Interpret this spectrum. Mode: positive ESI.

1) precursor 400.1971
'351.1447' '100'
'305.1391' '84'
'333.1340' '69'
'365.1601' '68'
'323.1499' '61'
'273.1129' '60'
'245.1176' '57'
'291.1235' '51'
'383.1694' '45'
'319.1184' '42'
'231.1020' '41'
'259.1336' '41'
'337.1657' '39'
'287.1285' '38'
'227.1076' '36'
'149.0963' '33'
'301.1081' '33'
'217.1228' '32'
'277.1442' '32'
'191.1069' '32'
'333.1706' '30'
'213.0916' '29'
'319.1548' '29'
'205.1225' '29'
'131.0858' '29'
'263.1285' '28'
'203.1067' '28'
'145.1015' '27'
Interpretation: The ion is C19H30NO8+. Retention 7.5 min.
Peak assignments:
  131.0858 C10H11+
  145.1015 C11H13+
  149.0963 C10H13O+
  191.1069 C12H15O2+
  203.1067 C13H15O2+
  205.1225 C13H17O2+
  213.0916 C14H13O2+
  217.1228 C14H17O2+
  259.1336 C16H19O3+
  263.1285 C15H19O4+
  273.1129 C16H17O4+
  277.1442 C16H21O4+
  287.1285 C17H19O4+
  291.1235 C16H19O5+
  301.1081 C17H17O5+ (C2H13NO3 lost)
  305.1391 C17H21O5+ (C2H9NO3 lost)
  319.1184 C17H19O6+ (C2H11NO2 lost)
  319.1548 C18H23O5+ (CH7NO3 lost)
  323.1499 C17H23O6+ (C2H7NO2 lost)
  333.1340 C18H21O6+ (CH9NO2 lost)
  337.1657 C18H25O6+ (CH5NO2 lost)
  351.1447 C18H23O7+ (CH7NO lost)
  365.1601 C19H25O7+ (H2O + NH3 lost)

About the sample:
Source given for the study: Ocean Environmental Samples
MS platform: Q Exactive
Study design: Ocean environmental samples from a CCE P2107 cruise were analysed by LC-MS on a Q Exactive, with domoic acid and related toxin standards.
Setting: ocean, CCE P2107 cruise
Method: Q Exactive
Title: 220420 CCEP2107JA EnvMetabOrbi
